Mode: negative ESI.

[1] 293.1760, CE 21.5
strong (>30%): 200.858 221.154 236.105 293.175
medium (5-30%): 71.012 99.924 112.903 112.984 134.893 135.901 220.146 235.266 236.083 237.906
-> C17H25O4-; most likely C17H26O4 as [M-H]-. No structure assigned. Estimated probability 0.96. tR 0.2 min.
Peaks:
- 293.175 = C17H25O4- precursor
- 236.105 = C13H16O4-•
- 221.154 = C14H21O2- (C3H4O2 lost)
- 220.146 = C14H20O2-•

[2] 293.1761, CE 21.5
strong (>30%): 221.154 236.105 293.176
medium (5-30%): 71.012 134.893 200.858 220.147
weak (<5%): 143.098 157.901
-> C17H25O4-; most likely C17H26O4 as [M-H]-. No structure assigned. Estimated probability 0.97. tR 0.7 min.
Peaks:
- 293.176 = C17H25O4- precursor
- 236.105 = C13H16O4-•
- 221.154 = C14H21O2- (C3H4O2 lost)
Chance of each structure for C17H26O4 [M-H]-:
- CC(C)(C)C1=CC(O)(CCC(=O)O)C=C(C(C)(C)C)C1=O (0.36)
- CCOC(=O)C1=CC(O)(C(C)(C)C)C(=O)C(C(C)(C)C)=C1 (0.04)
- (3,5-ditert-butyl-4-hydroxyphenyl) 3-hydroxypropanoate, CC(C)(C)c1cc(OC(=O)CCO)cc(C(C)(C)C)c1O (0.04)
- none of these (0.56)

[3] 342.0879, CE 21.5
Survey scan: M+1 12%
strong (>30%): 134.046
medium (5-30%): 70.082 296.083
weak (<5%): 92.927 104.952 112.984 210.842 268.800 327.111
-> Composition C12H16N5O5S-; not identified further. Likely class: 5'-deoxyribonucleosides. Estimated probability 1.00. tR 0.9 min.
Peaks:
- 296.083 = C11H14N5O3S- (CH2O2 lost)
- 134.046 = C4H8NO4-

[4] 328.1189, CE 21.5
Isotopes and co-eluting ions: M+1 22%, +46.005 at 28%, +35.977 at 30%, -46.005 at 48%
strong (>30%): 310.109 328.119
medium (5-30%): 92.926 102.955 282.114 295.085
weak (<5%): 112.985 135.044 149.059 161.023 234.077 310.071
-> Putatively N-trans-Feruloyloctopamine (C18H19NO5, [M-H]-): C(=CC(=O)NCC(O)c1ccc(O)cc1)c1ccc(O)c(OC)c1. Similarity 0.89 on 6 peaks. tR 1.0 min.
Peaks:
- 328.119 = C18H18NO5- precursor
- 310.109 = C18H16NO4- (H2O lost)
- 234.077 = C12H12NO4- from *C(O)CNC(=O)C=Cc1ccc(O)c(OC)c1

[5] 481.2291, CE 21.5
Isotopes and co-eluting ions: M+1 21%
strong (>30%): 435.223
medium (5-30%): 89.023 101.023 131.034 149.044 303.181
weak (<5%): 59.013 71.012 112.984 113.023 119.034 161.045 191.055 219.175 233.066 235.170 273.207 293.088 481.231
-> Composition C21H37O12-; not identified further. Likely class: Fatty Acyls. Estimated probability 1.00. tR 1.0 min.
Peaks:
- 481.231 = C21H37O12- precursor
- 435.223 = C20H35O10- (CH2O2 lost)
- 303.181 = C15H27O6- (C6H10O6 lost)

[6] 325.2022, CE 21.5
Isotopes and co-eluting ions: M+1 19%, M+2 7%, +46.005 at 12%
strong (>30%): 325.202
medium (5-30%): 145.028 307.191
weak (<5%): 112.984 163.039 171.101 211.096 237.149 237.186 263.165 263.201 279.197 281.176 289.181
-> Composition C18H29O5-; not identified further. Estimated probability 0.99. tR 1.0 min.
Peaks:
- 325.202 = C18H29O5- precursor
- 307.191 = C18H27O4- (H2O lost)
- 289.181 = C18H25O3- (2 H2O lost)
- 281.176 = C16H25O4- (C2H4O lost)
- 279.197 = C17H27O3- (CH2O2 lost)
- 263.201 = C17H27O2- (CH2O3 lost)
- 263.165 = C16H23O3- (C2H6O2 lost)
- 237.186 = C15H25O2- (C3H4O3 lost)
- 237.149 = C14H21O3- (C4H8O2 lost)
- 163.039 = C9H7O3- (C9H22O2 lost)

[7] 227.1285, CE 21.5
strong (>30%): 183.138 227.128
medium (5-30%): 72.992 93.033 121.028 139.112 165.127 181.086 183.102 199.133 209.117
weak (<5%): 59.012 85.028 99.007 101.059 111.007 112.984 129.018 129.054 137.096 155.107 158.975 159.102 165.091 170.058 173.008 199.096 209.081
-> C12H19O4-; most likely C12H20O4 as [M-H]-. No structure assigned. Estimated probability 0.95. tR 1.1 min.
Peaks:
- 227.128 = C12H19O4- precursor
- 209.117 = C12H17O3- (H2O lost)
- 199.133 = C11H19O3- (CO lost)
- 183.138 = C11H19O2- (CO2 lost)
- 183.102 = C10H15O3- (C2H4O lost)
- 181.086 = C10H13O3- (C2H6O lost)
- 159.102 = C8H15O3- (C4H4O lost)
- 155.107 = C9H15O2- (C3H4O2 lost)

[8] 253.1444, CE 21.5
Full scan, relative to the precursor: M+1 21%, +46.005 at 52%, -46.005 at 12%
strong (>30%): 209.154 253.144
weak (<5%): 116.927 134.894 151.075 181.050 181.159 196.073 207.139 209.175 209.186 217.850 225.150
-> Composition C14H21O4-; not identified further. Estimated probability 1.00. tR 1.2 min.
Peaks:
- 253.144 = C14H21O4- precursor
- 209.154 = C13H21O2- (CO2 lost)
- 207.139 = C13H19O2- (CH2O2 lost)

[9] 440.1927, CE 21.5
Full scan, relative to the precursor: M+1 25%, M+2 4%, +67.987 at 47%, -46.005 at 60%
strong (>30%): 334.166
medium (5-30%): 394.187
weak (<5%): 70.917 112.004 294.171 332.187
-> Composition C21H30NO9-; not identified further. Estimated probability 1.00. tR 1.7 min.
Peaks:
- 394.187 = C20H28NO7- (CH2O2 lost)
- 334.166 = C18H24NO5- (C3H6O4 lost)

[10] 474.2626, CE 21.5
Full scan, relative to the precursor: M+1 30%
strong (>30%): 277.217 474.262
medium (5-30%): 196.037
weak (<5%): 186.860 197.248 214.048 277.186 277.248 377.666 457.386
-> Lipid: LPE 18:3 (C23H42NO7P, [M-H]-). tR 1.7 min.
Peaks:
- 474.262 = C23H41NO7P- precursor
- 277.217 = C18H29O2- (C5H12NO5P lost)
- 196.037 = C5H11NO5P-

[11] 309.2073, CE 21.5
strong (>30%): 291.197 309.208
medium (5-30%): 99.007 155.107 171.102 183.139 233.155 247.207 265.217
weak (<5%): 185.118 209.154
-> C18H29O4-; most likely C18H30O4 as [M-H]-. No structure assigned. Estimated probability 0.91. tR 1.8 min.
Peaks:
- 309.208 = C18H29O4- precursor
- 291.197 = C18H27O3- (H2O lost)
- 265.217 = C17H29O2- (CO2 lost)
- 247.207 = C17H27O- (CH2O3 lost)
- 233.155 = C15H21O2- (C3H8O2 lost)
- 209.154 = C13H21O2- (C5H8O2 lost)
- 185.118 = C10H17O3- (C8H12O lost)
- 183.139 = C11H19O2- (C7H10O2 lost)
- 171.102 = C9H15O3- (C9H14O lost)
- 155.107 = C9H15O2- (C9H14O2 lost)

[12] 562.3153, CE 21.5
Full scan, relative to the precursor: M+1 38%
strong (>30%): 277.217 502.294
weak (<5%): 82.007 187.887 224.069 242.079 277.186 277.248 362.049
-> Level 3: LPC 18:3 | C26H48NO7P | [M+HCOO]-. tR 1.8 min.
Peaks:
- 502.294 = C25H45NO7P- (C2H4O2 lost)
- 277.217 = C18H29O2-

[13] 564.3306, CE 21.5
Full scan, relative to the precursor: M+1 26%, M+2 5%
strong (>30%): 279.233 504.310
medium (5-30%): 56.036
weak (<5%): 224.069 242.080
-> Fragments are those of a lysophosphatidylcholine. Mass fits LPC 18:2, C26H50NO7P, as [M+HCOO]-. tR 2.2 min.
Peaks:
- 504.310 = C25H47NO7P- (C2H4O2 lost)
- 279.233 = C18H31O2-

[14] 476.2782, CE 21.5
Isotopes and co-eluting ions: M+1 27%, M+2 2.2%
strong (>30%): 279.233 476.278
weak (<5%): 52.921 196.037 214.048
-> C23H43NO7P-; most likely C23H44NO7P as [M-H]-. No structure assigned. Likely class: Glycerophospholipids. Estimated probability 1.00. tR 2.3 min.
Peaks:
- 476.278 = C23H43NO7P- precursor
- 279.233 = C18H31O2- (C5H12NO5P lost)
- 196.037 = C5H11NO5P-

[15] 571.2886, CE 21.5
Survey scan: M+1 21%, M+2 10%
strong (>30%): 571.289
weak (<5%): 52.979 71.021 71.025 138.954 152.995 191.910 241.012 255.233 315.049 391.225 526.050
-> lysophosphatidylinositol; LPI 16:0; C25H49O12P; [M-H]-. tR 2.5 min.
Peaks:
- 571.289 = C25H48O12P- precursor
- 391.225 = C19H36O6P- (C6H12O6 lost)
- 315.049 = C9H16O10P-
- 255.233 = C16H31O2-
- 241.012 = C6H10O8P-

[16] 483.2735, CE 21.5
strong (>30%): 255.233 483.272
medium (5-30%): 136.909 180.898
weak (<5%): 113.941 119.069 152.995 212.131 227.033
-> lysophosphatidylglycerol; LPG 16:0; C22H45O9P; [M-H]-. tR 2.7 min.
Peaks:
- 483.272 = C22H44O9P- precursor
- 255.233 = C16H31O2-
- 227.033 = C6H12O7P-

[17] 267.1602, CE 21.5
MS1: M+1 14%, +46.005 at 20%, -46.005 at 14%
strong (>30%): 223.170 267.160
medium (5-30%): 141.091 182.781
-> Composition C15H23O4-; not identified further. Estimated probability 0.95. tR 2.7 min.
Peaks:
- 267.160 = C15H23O4- precursor
- 223.170 = C14H23O2- (CO2 lost)
- 141.091 = C8H13O2- (C7H10O2 lost)

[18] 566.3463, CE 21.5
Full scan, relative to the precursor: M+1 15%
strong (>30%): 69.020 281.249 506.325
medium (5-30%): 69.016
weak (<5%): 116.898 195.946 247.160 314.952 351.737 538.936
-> Fragments are those of a lysophosphatidylcholine. Mass fits LPC 18:1, C26H52NO7P, as [M+HCOO]-. tR 3.0 min.
Peaks:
- 506.325 = C25H49NO7P- (C2H4O2 lost)
- 281.249 = C18H33O2-

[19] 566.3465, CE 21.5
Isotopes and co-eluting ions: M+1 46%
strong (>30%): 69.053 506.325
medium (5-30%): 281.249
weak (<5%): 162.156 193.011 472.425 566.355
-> LPC 18:1, C26H52NO7P, [M+HCOO]-; lysophosphatidylcholine by its class-specific fragments. tR 3.4 min.
Peaks:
- 506.325 = C25H49NO7P- (C2H4O2 lost)
- 281.249 = C18H33O2-

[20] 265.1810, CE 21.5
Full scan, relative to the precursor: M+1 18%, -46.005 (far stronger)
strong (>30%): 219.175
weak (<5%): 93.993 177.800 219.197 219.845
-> Composition C16H25O3-; not identified further. Estimated probability 1.00. tR 3.6 min.
Peaks:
- 219.175 = C15H23O- (CH2O2 lost)

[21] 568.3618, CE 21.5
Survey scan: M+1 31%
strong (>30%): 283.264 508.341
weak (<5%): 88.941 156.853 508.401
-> Level 3: LPC 18:0 | C26H54NO7P | [M+HCOO]-. The spectrum gives chain length, not branching or attachment site. tR 4.9 min.
Peaks:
- 508.341 = C25H51NO7P- (C2H4O2 lost)
- 283.264 = C18H35O2-

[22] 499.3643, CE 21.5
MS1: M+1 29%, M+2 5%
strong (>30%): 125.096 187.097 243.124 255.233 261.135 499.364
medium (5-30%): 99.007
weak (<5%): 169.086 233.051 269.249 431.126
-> Composition C28H51O7-; not identified further. Estimated probability 1.00. tR 7.0 min.
Peaks:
- 499.364 = C28H51O7- precursor
- 261.135 = C12H21O6-
- 255.233 = C16H31O2-
- 243.124 = C12H19O5-
- 187.097 = C9H15O4-

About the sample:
Species: Solanum lycopersicum
MS platform: Thermo Q Exactive Plus Orbitrap
Strain: Moneymaker
Material: roots
Treatment: hypoxia (48 h waterlogging)
Extract: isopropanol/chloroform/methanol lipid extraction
Method: C30 reversed phase, negative mode
Sample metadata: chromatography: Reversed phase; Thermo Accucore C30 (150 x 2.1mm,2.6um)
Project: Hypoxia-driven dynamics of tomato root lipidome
